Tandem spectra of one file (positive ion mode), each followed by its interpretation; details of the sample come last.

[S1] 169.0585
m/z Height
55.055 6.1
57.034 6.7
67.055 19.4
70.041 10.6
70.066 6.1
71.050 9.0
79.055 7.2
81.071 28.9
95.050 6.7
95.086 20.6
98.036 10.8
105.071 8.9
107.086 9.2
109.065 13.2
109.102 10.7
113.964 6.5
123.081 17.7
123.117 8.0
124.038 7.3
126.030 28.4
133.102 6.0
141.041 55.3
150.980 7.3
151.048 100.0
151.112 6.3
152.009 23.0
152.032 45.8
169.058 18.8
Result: Likely formula C5H10N2O3 ([M+Na]+, ion C5H10N2NaO3+). (p = 0.96). Retention time: 0.5 min.
Ranked candidates for C5H10N2O3 [M+Na]+: Glutamine, NC(=O)CCC(N)C(=O)O 0.43; not listed 0.57
Annotated peaks: m/z 55.055 C4H7+ loss of CH3N2NaO3; m/z 57.034 C3H5O+ loss of C2H5N2NaO2; m/z 67.055 C5H7+ loss of H3N2NaO3; m/z 70.066 C4H8N+ loss of CH2NNaO3; m/z 71.050 C4H7O+ loss of CH3N2NaO2; m/z 124.038 C4H7NNaO2+ loss of CH3NO; m/z 151.048 C5H8N2NaO2+ loss of H2O; m/z 152.032 C5H7NNaO3+ loss of NH3; m/z 169.058 precursor

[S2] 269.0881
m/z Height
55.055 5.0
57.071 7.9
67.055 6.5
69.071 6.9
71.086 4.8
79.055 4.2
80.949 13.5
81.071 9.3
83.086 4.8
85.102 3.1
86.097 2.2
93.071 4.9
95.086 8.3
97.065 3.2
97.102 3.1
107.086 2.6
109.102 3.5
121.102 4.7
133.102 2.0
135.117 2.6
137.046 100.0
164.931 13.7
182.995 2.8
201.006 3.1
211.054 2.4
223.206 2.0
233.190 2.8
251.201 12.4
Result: Likely formula C10H12N4O5 ([M+H]+, ion C10H13N4O5+). (p = 0.95). Retention time: 0.5 min.
Ranked candidates for C10H12N4O5 [M+H]+: Inosine, O=c1nc[nH]c2c1ncn2C1OC(CO)C(O)C1O 0.25; Allopurinol riboside, OCC1OC(n2ncc3c(O)ncnc32)C(O)C1O 0.16; not listed 0.59
Annotated peaks: m/z 55.055 C4H7+; m/z 57.071 C4H9+; m/z 67.055 C5H7+; m/z 69.071 C5H9+; m/z 79.055 C6H7+ loss of C4H6N4O5; m/z 81.071 C6H9+ loss of C4H4N4O5; m/z 83.086 C6H11+ loss of C4H2N4O5; m/z 93.071 C7H9+ loss of C3H4N4O5; m/z 95.086 C7H11+ loss of C3H2N4O5; m/z 137.046 C5H5N4O+ loss of C5H8O4

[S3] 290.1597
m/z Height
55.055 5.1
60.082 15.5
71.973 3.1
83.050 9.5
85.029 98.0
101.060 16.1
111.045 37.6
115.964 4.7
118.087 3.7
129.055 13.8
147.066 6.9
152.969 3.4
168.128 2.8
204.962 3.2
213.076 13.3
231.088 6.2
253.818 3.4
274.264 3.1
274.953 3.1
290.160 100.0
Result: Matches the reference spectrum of CAR 6:1;O2: C13H23NO6, ion [M+H]+. The places of the oxygens and of any double bond are not determined. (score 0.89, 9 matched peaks). Retention time: 0.6 min.
Annotated peaks: m/z 55.055 C4H7+; m/z 60.082 C3H10N+; m/z 83.050 C5H7O+; m/z 85.029 C4H5O2+; m/z 101.060 C5H9O2+ loss of C8H15NO4; m/z 111.045 C6H7O2+ loss of C7H17NO4; m/z 129.055 C6H9O3+ loss of C7H15NO3; m/z 213.076 C10H13O5+ loss of C3H11NO; m/z 231.088 C10H15O6+ loss of C3H9N; m/z 290.160 precursor

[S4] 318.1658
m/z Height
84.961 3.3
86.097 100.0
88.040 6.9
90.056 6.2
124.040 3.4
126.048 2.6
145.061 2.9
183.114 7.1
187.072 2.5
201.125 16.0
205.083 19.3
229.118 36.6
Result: Likely formula C13H23N3O6 ([M+H]+, ion C13H24N3O6+). Likely class: Polypeptides. (p = 0.99). Retention time: 1.0 min.
Ranked candidates for C13H23N3O6 [M+H]+: Ile-Asp-Ala, CCC(C)C(N)C(=O)NC(CC(=O)O)C(=O)NC(C)C(=O)O 0.43; Leu-Asp-Ala, CC(C)CC(N)C(=O)NC(CC(=O)O)C(=O)NC(C)C(=O)O 0.09; not listed 0.48
Annotated peaks: m/z 86.097 C5H12N+; m/z 88.040 C3H6NO2+; m/z 90.056 C3H8NO2+; m/z 183.114 C9H15N2O2+ loss of C4H9NO4; m/z 201.125 C9H17N2O3+ loss of C4H7NO3; m/z 205.083 C7H13N2O5+ loss of C6H11NO

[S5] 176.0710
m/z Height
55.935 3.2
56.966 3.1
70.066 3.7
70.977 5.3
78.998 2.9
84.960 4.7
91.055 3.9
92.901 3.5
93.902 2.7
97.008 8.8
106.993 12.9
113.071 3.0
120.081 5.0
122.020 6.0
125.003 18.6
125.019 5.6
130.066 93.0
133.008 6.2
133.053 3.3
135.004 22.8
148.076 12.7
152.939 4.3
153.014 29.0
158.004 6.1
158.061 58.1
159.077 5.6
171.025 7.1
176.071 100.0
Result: Likely formula C10H9NO2 ([M+H]+, ion C10H10NO2+). (p = 0.90). Retention time: 1.1 min.
Ranked candidates for C10H9NO2 [M+H]+: Indole-3-acetic acid, O=C(O)Cc1c[nH]c2ccccc12 0.11; 7-hydroxy-4-methyl-1H-quinolin-2-one, Cc1cc(=O)[nH]c2cc(O)ccc12 0.05; not listed 0.84
Annotated peaks: m/z 91.055 C7H7+ loss of C3H3NO2; m/z 120.081 C8H10N+ loss of C2O2; m/z 130.066 C9H8N+ loss of CH2O2; m/z 148.076 C9H10NO+ loss of CO; m/z 158.061 C10H8NO+ loss of H2O; m/z 176.071 precursor

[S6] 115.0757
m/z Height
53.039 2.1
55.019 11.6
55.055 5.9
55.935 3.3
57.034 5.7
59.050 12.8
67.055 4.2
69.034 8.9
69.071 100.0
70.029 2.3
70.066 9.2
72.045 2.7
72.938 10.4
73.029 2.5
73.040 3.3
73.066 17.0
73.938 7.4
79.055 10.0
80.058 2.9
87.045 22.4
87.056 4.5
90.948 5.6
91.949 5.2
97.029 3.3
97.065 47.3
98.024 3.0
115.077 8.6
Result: Likely formula C6H10O2 ([M+H]+, ion C6H11O2+). Likely class: Lactones. (p = 0.96). Retention time: 1.3 min.
Annotated peaks: m/z 55.019 C3H3O+ loss of C3H8O; m/z 55.055 C4H7+ loss of C2H4O2; m/z 57.034 C3H5O+ loss of C3H6O; m/z 59.050 C3H7O+ loss of C3H4O; m/z 67.055 C5H7+ loss of CH4O2; m/z 69.034 C4H5O+ loss of C2H6O; m/z 69.071 C5H9+ loss of CH2O2; m/z 73.066 C4H9O+ loss of C2H2O; m/z 79.055 C6H7+ loss of 2 H2O; m/z 87.045 C4H7O2+ loss of C2H4; m/z 97.065 C6H9O+ loss of H2O; m/z 115.077 precursor

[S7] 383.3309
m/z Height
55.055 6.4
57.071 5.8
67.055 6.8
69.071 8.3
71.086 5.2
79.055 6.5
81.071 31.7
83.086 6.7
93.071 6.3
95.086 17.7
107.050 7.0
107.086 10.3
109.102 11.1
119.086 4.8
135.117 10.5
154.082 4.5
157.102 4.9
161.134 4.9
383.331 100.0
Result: Not annotated. Retention time: 1.4 min.

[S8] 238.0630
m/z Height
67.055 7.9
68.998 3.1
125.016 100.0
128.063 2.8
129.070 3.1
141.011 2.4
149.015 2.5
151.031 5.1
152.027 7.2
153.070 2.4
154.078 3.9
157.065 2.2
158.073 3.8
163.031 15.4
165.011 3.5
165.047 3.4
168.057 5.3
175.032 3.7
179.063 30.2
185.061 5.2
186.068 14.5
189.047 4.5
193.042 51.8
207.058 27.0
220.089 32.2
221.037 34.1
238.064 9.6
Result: Composition C12H13ClNO2+; not identified further. (p = 0.95). Retention time: 1.9 min.
Annotated peaks: m/z 67.055 C5H7+ loss of C7H6ClNO2; m/z 125.016 C7H6Cl+ loss of C5H7NO2; m/z 151.031 C9H8Cl+ loss of C3H5NO2; m/z 152.027 C8H7ClN+ loss of C4H6O2; m/z 163.031 C10H8Cl+ loss of C2H5NO2; m/z 179.063 C11H12Cl+ loss of CHNO2; m/z 193.042 C11H10ClO+ loss of CH3NO; m/z 221.037 C12H10ClO2+ loss of NH3; m/z 238.064 precursor

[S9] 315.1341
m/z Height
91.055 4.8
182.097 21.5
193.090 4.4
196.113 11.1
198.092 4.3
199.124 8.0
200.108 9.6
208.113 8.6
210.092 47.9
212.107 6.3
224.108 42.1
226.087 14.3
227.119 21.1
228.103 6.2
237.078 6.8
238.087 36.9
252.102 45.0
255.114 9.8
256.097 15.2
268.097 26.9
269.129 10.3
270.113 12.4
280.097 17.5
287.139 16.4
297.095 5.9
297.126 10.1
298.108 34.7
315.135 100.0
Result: Best ion formula, uncertain: C17H19N2O4+. (p = 0.88). Retention time: 2.1 min.
Annotated peaks: m/z 91.055 C7H7+; m/z 182.097 C13H12N+ loss of C4H7NO4; m/z 196.113 C14H14N+ loss of C3H5NO4; m/z 198.092 C13H12NO+ loss of C4H7NO3; m/z 199.124 C13H15N2+ loss of C4H4O4; m/z 200.108 C13H14NO+ loss of C4H5NO3; m/z 208.113 C15H14N+ loss of C2H5NO4; m/z 210.092 C14H12NO+ loss of C3H7NO3; m/z 212.107 C14H14NO+ loss of C3H5NO3; m/z 224.108 C15H14NO+ loss of C2H5NO3; m/z 226.087 C14H12NO2+ loss of C3H7NO2; m/z 227.119 C14H15N2O+ loss of C3H4O3; m/z 228.103 C14H14NO2+ loss of C3H5NO2; m/z 238.087 C15H12NO2+ loss of C2H7NO2; m/z 252.102 C16H14NO2+ loss of CH5NO2; m/z 255.114 C15H15N2O2+ loss of C2H4O2; m/z 256.097 C15H14NO3+ loss of C2H5NO; m/z 268.097 C16H14NO3+ loss of CH5NO; m/z 269.129 C16H17N2O2+ loss of CH2O2; m/z 270.113 C16H16NO3+ loss of CH3NO; m/z 297.126 C17H17N2O3+ loss of H2O; m/z 315.135 precursor

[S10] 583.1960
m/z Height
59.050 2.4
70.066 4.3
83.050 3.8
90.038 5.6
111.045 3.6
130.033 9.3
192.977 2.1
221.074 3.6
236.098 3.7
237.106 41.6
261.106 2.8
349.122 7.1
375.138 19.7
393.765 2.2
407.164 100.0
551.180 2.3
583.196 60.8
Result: Not annotated. Retention time: 2.1 min.

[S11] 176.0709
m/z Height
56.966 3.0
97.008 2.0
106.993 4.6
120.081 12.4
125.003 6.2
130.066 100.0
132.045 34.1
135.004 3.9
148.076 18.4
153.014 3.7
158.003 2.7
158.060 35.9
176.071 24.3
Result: Likely formula C10H9NO2 ([M+H]+, ion C10H10NO2+). (p = 0.91). Retention time: 2.1 min.
Annotated peaks: m/z 120.081 C8H10N+ loss of C2O2; m/z 130.066 C9H8N+ loss of CH2O2; m/z 132.045 C8H6NO+ loss of C2H4O; m/z 148.076 C9H10NO+ loss of CO; m/z 158.060 C10H8NO+ loss of H2O; m/z 176.071 precursor

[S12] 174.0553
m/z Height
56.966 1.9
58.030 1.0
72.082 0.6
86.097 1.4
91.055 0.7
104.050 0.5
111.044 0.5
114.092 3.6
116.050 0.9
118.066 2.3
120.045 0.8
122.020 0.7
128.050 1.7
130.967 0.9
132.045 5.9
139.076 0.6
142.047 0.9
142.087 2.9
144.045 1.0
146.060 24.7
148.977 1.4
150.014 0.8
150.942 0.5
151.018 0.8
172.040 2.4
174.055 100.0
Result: Composition C10H8NO2+; not identified further. (p = 1.00). Retention time: 2.2 min.
Ranked candidates: (2-oxo-2,3-dihydro-1H-indol-3-yl)acetic acid, O=C(O)CC1C(O)=Nc2ccccc21 as [M+H-H2O]+ 0.30; 2-quinolinecarboxylic acid, O=C(O)c1ccc2ccccc2n1 as [M+H]+ 0.10; N-Phenylmaleimide, O=C1C=CC(=O)N1c1ccccc1 as [M+H]+ 0.07; not listed 0.53
Annotated peaks: m/z 58.030 C2H4NO+ loss of C8H4O; m/z 118.066 C8H8N+ loss of C2O2; m/z 128.050 C9H6N+ loss of CH2O2; m/z 132.045 C8H6NO+ loss of C2H2O; m/z 146.060 C9H8NO+ loss of CO; m/z 174.055 precursor

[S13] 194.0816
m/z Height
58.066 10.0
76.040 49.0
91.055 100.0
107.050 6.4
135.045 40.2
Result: C10H11NO3, seen as [M+H]+; assigned to Phenylacetylglycine, O=C(O)CNC(=O)Cc1ccccc1. Likely class: Carboxylic acids and derivatives. (p = 0.93). Retention time: 2.2 min.
Ranked candidates for C10H11NO3 [M+H]+: Phenylacetylglycine, O=C(O)CNC(=O)Cc1ccccc1 0.93; not listed 0.07
Annotated peaks: m/z 58.066 C3H8N+ loss of C7H4O3; m/z 76.040 C2H6NO2+ loss of C8H6O; m/z 91.055 C7H7+ benzyl/tropylium; m/z 107.050 C7H7O+ loss of C3H5NO2; m/z 135.045 C8H7O2+ loss of C2H5NO

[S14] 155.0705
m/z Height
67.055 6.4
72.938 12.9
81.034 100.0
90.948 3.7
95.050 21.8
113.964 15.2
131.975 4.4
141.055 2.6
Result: Composition C8H11O3+; not identified further. (p = 0.99). Retention time: 2.2 min.
Ranked candidates for C8H10O3 [M+H]+: methyl 3-(furan-2-yl)propanoate, COC(=O)CCc1ccco1 0.17; not listed 0.83
Annotated peaks: m/z 67.055 C5H7+ loss of C3H4O3; m/z 81.034 C5H5O+ loss of C3H6O2; m/z 95.050 C6H7O+ loss of C2H4O2

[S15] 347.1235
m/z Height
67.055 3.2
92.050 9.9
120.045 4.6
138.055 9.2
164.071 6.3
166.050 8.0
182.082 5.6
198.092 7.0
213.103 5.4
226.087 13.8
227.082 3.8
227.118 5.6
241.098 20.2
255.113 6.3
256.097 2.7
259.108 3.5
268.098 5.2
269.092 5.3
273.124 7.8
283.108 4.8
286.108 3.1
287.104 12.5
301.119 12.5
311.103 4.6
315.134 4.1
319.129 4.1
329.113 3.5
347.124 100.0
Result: Likely formula C17H18N2O6 ([M+H]+, ion C17H19N2O6+). (p = 0.80). Retention time: 2.3 min.
Annotated peaks: m/z 67.055 C5H7+; m/z 92.050 C6H6N+; m/z 120.045 C7H6NO+; m/z 138.055 C7H8NO2+; m/z 164.071 C9H10NO2+ loss of C8H9NO4; m/z 166.050 C8H8NO3+ loss of C9H11NO3; m/z 182.082 C9H12NO3+ loss of C8H7NO3; m/z 198.092 C13H12NO+ loss of C4H7NO5; m/z 213.103 C13H13N2O+ loss of C4H6O5; m/z 226.087 C14H12NO2+ loss of C3H7NO4; m/z 227.082 C13H11N2O2+ loss of C4H8O4; m/z 241.098 C14H13N2O2+ loss of C3H6O4; m/z 255.113 C15H15N2O2+ loss of C2H4O4; m/z 256.097 C15H14NO3+ loss of C2H5NO3; m/z 259.108 C14H15N2O3+ loss of C3H4O3; m/z 268.098 C16H14NO3+ loss of CH5NO3; m/z 269.092 C15H13N2O3+ loss of C2H6O3; m/z 273.124 C15H17N2O3+ loss of C2H2O3; m/z 283.108 C13H17NO6+•; m/z 286.108 C16H16NO4+ loss of CH3NO2; m/z 287.104 C15H15N2O4+ loss of C2H4O2; m/z 301.119 C16H17N2O4+ loss of CH2O2; m/z 311.103 C17H15N2O4+ loss of 2 H2O; m/z 319.129 C16H19N2O5+ loss of CO; m/z 347.124 precursor

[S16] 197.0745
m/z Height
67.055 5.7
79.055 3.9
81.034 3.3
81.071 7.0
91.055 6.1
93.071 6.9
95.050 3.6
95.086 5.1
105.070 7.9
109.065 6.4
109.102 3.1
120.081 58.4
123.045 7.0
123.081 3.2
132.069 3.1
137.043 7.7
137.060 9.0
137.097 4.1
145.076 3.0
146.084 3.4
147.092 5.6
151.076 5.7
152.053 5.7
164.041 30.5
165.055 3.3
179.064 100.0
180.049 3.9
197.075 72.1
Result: Best formula C9H12N2OS as [M+H]+; not identified further. Retention time: 2.3 min.
Annotated peaks: m/z 67.055 C5H7+ loss of C4H6N2OS; m/z 81.071 C6H9+ loss of C3H4N2OS; m/z 91.055 C7H7+ loss of C2H6N2OS; m/z 93.071 C7H9+ loss of C2H4N2OS; m/z 95.086 C7H11+ loss of C2H2N2OS; m/z 105.070 C8H9+ loss of CH4N2OS; m/z 109.065 C7H9O+ loss of C2H4N2S; m/z 120.081 C8H10N+ loss of CH3NOS; m/z 137.043 C8H9S+ loss of CH4N2O; m/z 137.097 C9H13O+ loss of N2S; m/z 147.092 C9H11N2+ loss of H2OS; m/z 152.053 C8H10NS+ loss of CH3NO; m/z 164.041 C8H8N2S+•; m/z 179.064 C9H11N2S+ loss of H2O; m/z 197.075 precursor

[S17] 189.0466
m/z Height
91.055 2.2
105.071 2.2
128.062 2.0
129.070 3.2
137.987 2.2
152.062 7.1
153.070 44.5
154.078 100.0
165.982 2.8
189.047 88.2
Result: Composition C12H10Cl+; not identified further. (p = 0.99). Retention time: 2.3 min.
Ranked candidates: 1-(8-chloronaphthalen-1-yl)ethanol, CC(O)c1cccc2cccc(Cl)c12 as [M+H-H2O]+ 0.14; Clc1ccc(-c2ccccc2)cc1 as [M+H]+ 0.05; not listed 0.81
Annotated peaks: m/z 153.070 C12H9+ loss of HCl; m/z 154.078 C12H10+•; m/z 189.047 precursor

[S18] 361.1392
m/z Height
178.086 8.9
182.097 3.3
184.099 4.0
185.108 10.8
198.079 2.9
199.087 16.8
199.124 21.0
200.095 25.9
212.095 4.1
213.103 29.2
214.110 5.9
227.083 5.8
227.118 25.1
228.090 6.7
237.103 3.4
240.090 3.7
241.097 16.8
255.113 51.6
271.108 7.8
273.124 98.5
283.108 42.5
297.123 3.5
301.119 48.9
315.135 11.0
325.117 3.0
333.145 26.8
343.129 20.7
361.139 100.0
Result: Not annotated. Retention time: 2.3 min.

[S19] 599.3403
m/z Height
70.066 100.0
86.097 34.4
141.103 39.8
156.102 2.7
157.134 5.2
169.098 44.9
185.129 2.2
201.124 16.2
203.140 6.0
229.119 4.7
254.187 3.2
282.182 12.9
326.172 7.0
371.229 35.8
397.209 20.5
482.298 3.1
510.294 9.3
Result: Likely formula C27H46N6O9 ([M+H]+, ion C27H47N6O9+). Likely class: Polypeptides. (p = 0.99). Retention time: 2.3 min.
Annotated peaks: m/z 70.066 C4H8N+; m/z 86.097 C5H12N+; m/z 141.103 C7H13N2O+; m/z 157.134 C8H17N2O+; m/z 169.098 C8H13N2O2+; m/z 201.124 C9H17N2O3+; m/z 203.140 C9H19N2O3+; m/z 229.119 C10H17N2O4+; m/z 397.209 C18H29N4O6+; m/z 510.294 C24H40N5O7+ loss of C3H7NO2

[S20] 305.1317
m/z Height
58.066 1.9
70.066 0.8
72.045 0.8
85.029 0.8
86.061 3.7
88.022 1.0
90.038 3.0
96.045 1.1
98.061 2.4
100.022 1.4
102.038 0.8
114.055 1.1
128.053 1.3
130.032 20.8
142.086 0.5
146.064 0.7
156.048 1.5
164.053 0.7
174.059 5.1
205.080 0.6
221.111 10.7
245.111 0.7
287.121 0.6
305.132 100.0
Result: Best ion formula, uncertain: C16H21N2O2S+. (p = 0.80). Retention time: 2.3 min.
Annotated peaks: m/z 58.066 C3H8N+; m/z 86.061 C4H8NO+; m/z 88.022 C3H6NS+; m/z 90.038 C3H8NS+; m/z 96.045 C5H6NO+; m/z 98.061 C5H8NO+; m/z 100.022 C4H6NS+; m/z 114.055 C5H8NO2+ loss of C11H13NS; m/z 128.053 C6H10NS+ loss of C10H11NO2; m/z 130.032 C5H8NOS+ loss of C11H13NO; m/z 156.048 C7H10NOS+ loss of C9H11NO; m/z 174.059 C7H12NO2S+ loss of C9H9N; m/z 221.111 C12H17N2S+ loss of C4H4O2; m/z 305.132 precursor

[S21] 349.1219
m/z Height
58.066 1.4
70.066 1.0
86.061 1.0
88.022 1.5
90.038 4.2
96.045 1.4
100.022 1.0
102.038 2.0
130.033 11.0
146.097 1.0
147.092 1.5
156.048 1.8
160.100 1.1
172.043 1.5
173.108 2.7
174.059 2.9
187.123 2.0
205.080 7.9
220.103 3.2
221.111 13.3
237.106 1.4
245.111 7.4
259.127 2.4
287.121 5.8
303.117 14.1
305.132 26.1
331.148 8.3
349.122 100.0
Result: Level 4: C17H20N2O4S | [M+H]+. Retention time: 2.4 min.
Annotated peaks: m/z 58.066 C3H8N+; m/z 86.061 C4H8NO+; m/z 88.022 C3H6NS+; m/z 90.038 C3H8NS+; m/z 96.045 C5H6NO+; m/z 102.038 C4H8NS+; m/z 130.033 C5H8NOS+; m/z 147.092 C9H11N2+; m/z 156.048 C7H10NOS+ loss of C10H11NO3; m/z 172.043 C7H10NO2S+ loss of C10H11NO2; m/z 173.108 C11H13N2+ loss of C6H8O4S; m/z 174.059 C7H12NO2S+ loss of C10H9NO2; m/z 187.123 C12H15N2+ loss of C5H6O4S; m/z 205.080 C11H13N2S+ loss of C6H8O4; m/z 220.103 C12H16N2S+•; m/z 221.111 C12H17N2S+ loss of C5H4O4; m/z 245.111 C14H17N2S+ loss of C3H4O4; m/z 259.127 C15H19N2S+ loss of C2H2O4; m/z 303.117 C16H19N2O2S+ loss of CH2O2; m/z 305.132 C16H21N2O2S+ loss of CO2; m/z 349.122 precursor

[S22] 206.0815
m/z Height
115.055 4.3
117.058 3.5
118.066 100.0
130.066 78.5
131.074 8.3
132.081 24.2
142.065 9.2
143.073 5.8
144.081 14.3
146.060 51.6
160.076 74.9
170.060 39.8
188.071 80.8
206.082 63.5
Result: Putatively Indolelactic acid (C11H11NO3, [M+H]+): O=C(O)C(O)Cc1c[nH]c2ccccc12. Compound class: Organoheterocyclic compounds / Indoles and derivatives. Retention time: 2.4 min.
Annotated peaks: m/z 115.055 C9H7+ loss of C2H5NO3; m/z 118.066 C8H8N+ from *c1c[nH]c2ccccc12; m/z 130.066 C9H8N+ indolylmethyl (quinolinium); m/z 132.081 C9H10N+ from *Cc1c[nH]c2ccccc12; m/z 142.065 C10H8N+ loss of CH2O2 + H2O; m/z 144.081 C10H10N+ loss of CH2O3; m/z 146.060 C9H8NO+ loss of C2H4O2; m/z 160.076 C10H10NO+ loss of CH2O2; m/z 170.060 C11H8NO+ loss of 2 H2O; m/z 188.071 C11H10NO2+ loss of H2O; m/z 206.082 precursor

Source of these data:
Species: Mus musculus
Instrument: Q Exactive Plus
Treatment: influenza A virus infection
Extract: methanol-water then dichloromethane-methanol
Latitude and longitude as deposited: 35.19 N, 97.44 W
Method: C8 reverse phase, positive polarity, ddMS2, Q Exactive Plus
Material: plasma
Health: influenza
Study: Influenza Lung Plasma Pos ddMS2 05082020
